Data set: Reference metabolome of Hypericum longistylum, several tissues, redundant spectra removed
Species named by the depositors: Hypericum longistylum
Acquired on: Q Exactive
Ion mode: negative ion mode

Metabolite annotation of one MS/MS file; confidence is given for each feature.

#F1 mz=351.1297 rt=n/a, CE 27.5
(101.0610; 100)(C5H9O2-)  (61.9883; 97)  (351.1297; 73)(C14H23O10- (precursor))  (113.0247; 21)(C5H5O3-)  (85.0296; 17)(C4H5O2-)  (75.0088; 14)(C2H3O3-)  (249.0615; 14)(C9H13O8- (loss of C5H10O2))  (59.0138; 14)(C2H3O2-)  (71.0139; 12)(C3H3O2-)  (191.0564; 9)(C7H11O6- (loss of C7H12O4))  (99.0090; 9)(C4H3O3-)  (87.0089; 9)(C3H3O3-)  (133.0298; 8)(C8H5O2-)  (72.9931; 3)  (93.0349; 3)  (177.0192; 3)  (89.0244; 3)  (95.0142; 3)  (102.0643; 3)  (173.0460; 3)  (117.0195; 2)  (333.1189; 2)  (175.0251; 2)  (231.0506; 2)
Best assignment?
Composition C14H23O10-; not identified further.

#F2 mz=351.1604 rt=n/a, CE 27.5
(351.1600; 100)(C22H23O4- (precursor))  (145.0297; 33)(C9H5O2-)  (239.0715; 26)(C15H11O3- (loss of C7H12O))  (282.0897; 24)(C17H14O4-•)  (214.0273; 20)  (186.0323; 17)(C11H6O3-•)  (254.0947; 16)(C16H14O3-•)  (218.0222; 14)  (267.0664; 12)(C16H11O4- (loss of C6H12))  (253.0869; 6)(C16H13O3- (loss of C6H10O))  (199.0402; 4)(C12H7O3- (loss of C10H16O))  (133.0298; 4)(C8H5O2-)  (158.0375; 3)  (225.0556; 3)(C14H9O3- (loss of C8H14O))  (213.0558; 3)(C13H9O3- (loss of C9H14O))  (227.0352; 3)(C13H7O4- (loss of C9H16))  (59.0139; 2)(C2H3O2-)  (240.0739; 2)  (117.0351; 2)(C8H5O-)  (283.0938; 2)  (146.0330; 2)  (281.0832; 2)(C17H13O4- (loss of C5H10))  (101.0399; 2)(C8H5-)  (93.0346; 2)(C6H5O-)  (191.0568; 1)  (215.0316; 1)  (268.0705; 1)  (121.0297; 1)
Which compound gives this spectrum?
Likely formula C22H24O4 ([M-H]-, ion C22H23O4-).
Ranked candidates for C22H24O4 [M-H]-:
  0.18 CC(C)=CCC1(CC=C(C)C)C(=O)C(O)=C(C(=O)c2ccccc2)C1=O (in silico)
  0.82 something else

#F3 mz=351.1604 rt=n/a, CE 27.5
(351.1601; 100)(C22H23O4- (precursor))  (145.0297; 34)(C9H5O2-)  (239.0714; 26)(C15H11O3- (loss of C7H12O))  (282.0897; 26)(C17H14O4-•)  (214.0272; 19)  (186.0324; 18)(C11H6O3-•)  (254.0947; 16)(C16H14O3-•)  (267.0661; 12)(C16H11O4- (loss of C6H12))  (218.0221; 11)  (253.0867; 5)(C16H13O3- (loss of C6H10O))  (199.0402; 4)(C12H7O3- (loss of C10H16O))  (227.0349; 3)(C13H7O4- (loss of C9H16))  (283.0935; 3)  (158.0376; 3)  (225.0554; 3)(C14H9O3- (loss of C8H14O))  (146.0331; 2)  (240.0746; 2)  (117.0349; 2)(C8H5O-)  (213.0555; 2)(C13H9O3- (loss of C9H14O))  (101.0397; 2)(C8H5-)  (215.0313; 2)  (281.0804; 2)  (173.0239; 2)  (255.0990; 1)  (268.0693; 1)  (121.0298; 1)  (133.0294; 1)  (187.0362; 1)
Annotation?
Likely formula C22H24O4 ([M-H]-, ion C22H23O4-).
Ranked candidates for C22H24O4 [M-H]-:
  0.18 CC(C)=CCC1(CC=C(C)C)C(=O)C(O)=C(C(=O)c2ccccc2)C1=O (in silico)
  0.82 something else

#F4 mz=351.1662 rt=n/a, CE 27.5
(59.0138; 100)(C2H3O2-)  (61.9883; 8)  (133.0296; 3)
Annotation?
Composition C15H27O9-; not identified further.

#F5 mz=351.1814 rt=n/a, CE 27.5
(351.1812; 100)(C19H27O6- (precursor))  (111.0454; 13)(C6H7O2-)  (289.1809; 10)(C18H25O3- (loss of CH2O3))  (139.0768; 6)(C8H11O2-)  (57.0345; 5)(C3H5O-)  (333.1711; 5)(C19H25O5- (loss of H2O))  (194.0585; 4)(C10H10O4-•)  (198.0537; 4)(C9H10O5-•)  (164.0844; 4)(C10H12O2-•)  (133.0298; 3)(C8H5O2-)  (149.0610; 3)(C9H9O2-)  (150.0688; 3)(C9H10O2-•)  (95.0505; 3)(C6H7O-)  (137.0609; 3)(C8H9O2-)  (151.0404; 3)(C8H7O3-)  (201.1282; 2)(C14H17O- (loss of C5H10O5))  (271.1701; 2)(C18H23O2- (loss of CH4O4))  (59.0139; 2)(C2H3O2-)  (85.0295; 2)(C4H5O2-)  (121.0661; 2)(C8H9O-)  (135.0454; 2)(C8H7O2-)  (219.1392; 2)(C14H19O2- (loss of C5H8O4))  (165.0559; 2)(C9H9O3- (loss of C10H18O3))  (166.0641; 1)(C9H10O3-•)  (235.1337; 1)(C14H19O3- (loss of C5H8O3))  (71.0504; 1)(C4H7O-)  (149.0972; 1)(C10H13O-)  (93.0344; 1)(C6H5O-)
What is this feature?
Likely formula C19H28O6 ([M-H]-, ion C19H27O6-).

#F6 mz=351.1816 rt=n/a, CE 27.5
(351.1813; 100)(C19H27O6- (precursor))  (111.0454; 14)(C6H7O2-)  (289.1810; 7)(C18H25O3- (loss of CH2O3))  (194.0587; 6)(C10H10O4-•)  (57.0345; 4)(C3H5O-)  (139.0767; 4)(C8H11O2-)  (333.1706; 4)(C19H25O5- (loss of H2O))  (198.0536; 4)(C9H10O5-•)  (151.0403; 3)(C8H7O3-)  (133.0297; 2)(C8H5O2-)  (150.0688; 2)(C9H10O2-•)  (164.0844; 2)(C10H12O2-•)  (95.0505; 2)(C6H7O-)  (149.0611; 2)(C9H9O2-)  (271.1705; 2)(C18H23O2- (loss of CH4O4))  (85.0296; 2)(C4H5O2-)  (201.1288; 2)(C14H17O- (loss of C5H10O5))  (151.0039; 1)  (59.0138; 1)(C2H3O2-)  (137.0610; 1)(C8H9O2-)  (307.1906; 1)(C18H27O4- (loss of CO2))  (121.0662; 1)(C8H9O-)  (135.0454; 1)(C8H7O2-)  (165.0556; 1)(C9H9O3- (loss of C10H18O3))  (166.0637; 1)  (179.0349; 1)(C9H7O4- (loss of C10H20O2))  (219.1393; 1)(C14H19O2- (loss of C5H8O4))  (85.0660; 1)(C5H9O-)
Identity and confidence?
Likely formula C19H28O6 ([M-H]-, ion C19H27O6-).

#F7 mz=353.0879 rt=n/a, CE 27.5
(191.0563; 100)(C7H11O6- (loss of C9H6O3))  (179.0352; 59)(C9H7O4- (loss of C7H10O5))  (135.0455; 42)(C8H7O2-)  (353.0879; 22)(C16H17O9- (precursor))  (85.0296; 5)  (192.0598; 5)  (134.0377; 4)  (161.0246; 4)(C9H5O3- (loss of C7H12O6))  (180.0386; 3)  (173.0456; 3)(C7H9O5- (loss of C9H8O4))  (93.0348; 2)  (136.0486; 2)
What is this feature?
[M-H]-, C16H18O9, O=C(C=Cc1ccc(O)c(O)c1)OC1CC(O)(C(=O)O)CC(O)C1O, Chlorogenic Acid [level 2] The isomer Cryptochlorogenic acid (O=C(C=Cc1ccc(O)c(O)c1)OC1C(O)CC(O)(C(=O)O)CC1O) fits about as well.

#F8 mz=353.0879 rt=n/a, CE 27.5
(191.0563; 100)(C7H11O6- quinate)  (192.0597; 4)  (85.0296; 4)(C4H5O2-)  (353.0878; 3)(C16H17O9- (precursor))
Identity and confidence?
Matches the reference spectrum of Chlorogenic Acid. Formula C16H18O9, ion [M-H]-, structure O=C(C=Cc1ccc(O)c(O)c1)OC1CC(O)(C(=O)O)CC(O)C1O.

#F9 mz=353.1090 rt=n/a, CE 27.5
(173.0458; 100)(C7H9O5- (loss of C6H12O6))  (93.0347; 46)(C6H5O-)  (89.0246; 21)(C3H5O3-)  (111.0453; 20)(C6H7O2-)  (73.0295; 19)(C3H5O2-)  (59.0138; 16)(C2H3O2-)  (71.0139; 16)(C3H3O2-)  (137.0247; 14)(C7H5O3-)  (155.0353; 10)(C7H7O4- (loss of C6H14O7))  (179.0562; 8)(C6H11O6- (loss of C7H10O5))  (83.0503; 7)(C5H7O-)  (99.0090; 6)(C4H3O3-)  (101.0246; 6)(C4H5O3-)  (113.0245; 6)(C5H5O3-)  (143.0355; 5)(C6H7O4-)  (99.0453; 5)(C5H7O2-)  (85.0296; 5)(C4H5O2-)  (174.0493; 5)  (119.0356; 2)  (129.0199; 2)
Best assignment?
Likely formula C13H22O11 ([M-H]-, ion C13H21O11-). Likely class: Organooxygen compounds.
Ranked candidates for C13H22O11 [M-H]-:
  0.08 O=C(O)C1(O)CC(O)C(OC2OC(CO)C(O)C(O)C2O)C(O)C1 (in silico)
  0.05 O=C(O)C1(OC2OC(CO)C(O)C(O)C2O)CC(O)C(O)C(O)C1 (in silico)
  0.03 O=C(O)C1(O)CC(O)C(O)C(OC2OC(CO)C(O)C(O)C2O)C1 (in silico)
  0.84 something else

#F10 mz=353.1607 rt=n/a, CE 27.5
(191.0564; 100)(C7H11O6- (loss of C11H14O))  (125.0611; 51)(C7H9O2-)  (309.1708; 42)(C17H25O5- (loss of CO2))  (353.1601; 30)(C18H25O7- (precursor))  (155.1080; 23)(C9H15O2- (loss of C9H10O5))  (99.0817; 22)(C6H11O-)  (101.0610; 18)(C5H9O2-)  (135.0456; 18)(C8H7O2-)  (179.0353; 16)(C9H7O4- (loss of C9H18O3))  (97.0660; 13)(C6H9O-)  (265.1443; 12)(C15H21O4- (loss of C3H4O3))  (181.1238; 12)(C11H17O2- (loss of C7H8O5))  (71.0503; 12)(C4H7O-)  (291.1599; 10)(C17H23O4- (loss of CH2O3))  (247.1339; 10)(C15H19O3- (loss of C3H6O4))  (83.0504; 9)(C5H7O-)  (153.0562; 9)(C8H9O3-)  (85.0296; 9)(C4H5O2-)  (121.0662; 8)(C8H9O-)  (209.0823; 8)(C11H13O4- (loss of C7H12O3))  (165.0924; 7)(C10H13O2- (loss of C8H12O5))  (335.1492; 7)(C18H23O6- (loss of H2O))  (99.0453; 7)(C5H7O2-)  (183.1031; 7)(C10H15O3- (loss of C8H10O4))  (191.1075; 6)(C12H15O2- (loss of C6H10O5))  (139.0768; 6)(C8H11O2-)  (59.0138; 5)(C2H3O2-)  (219.1396; 5)(C14H19O2- (loss of C4H6O5))
What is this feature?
Best ion formula, uncertain: C18H25O7-.

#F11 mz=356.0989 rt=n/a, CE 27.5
(106.0664; 100)(C7H8N-)  (150.0563; 86)(C8H8NO2-)  (194.0459; 13)(C9H8NO4- (loss of C6H10O5))  (164.0719; 13)(C9H10NO2- (loss of C6H8O7))  (192.0669; 10)(C10H10NO3- (loss of C5H8O6))  (356.0991; 9)(C15H18NO9- (precursor))  (107.0697; 5)  (151.0597; 4)  (118.0665; 3)  (59.0138; 3)  (296.0782; 2)
Annotation?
Likely formula C15H19NO9 ([M-H]-, ion C15H18NO9-). Likely class: Pyridines and derivatives.

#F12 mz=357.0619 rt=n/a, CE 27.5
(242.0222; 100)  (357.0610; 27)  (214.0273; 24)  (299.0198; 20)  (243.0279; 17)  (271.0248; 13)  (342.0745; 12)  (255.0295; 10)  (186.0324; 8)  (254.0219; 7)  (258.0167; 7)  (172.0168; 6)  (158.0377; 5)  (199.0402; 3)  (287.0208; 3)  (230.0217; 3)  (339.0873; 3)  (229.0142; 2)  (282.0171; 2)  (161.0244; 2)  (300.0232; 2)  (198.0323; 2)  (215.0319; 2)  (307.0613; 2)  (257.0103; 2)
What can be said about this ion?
Likely formula C18H14O8 ([M-H]-, ion C18H13O8-).
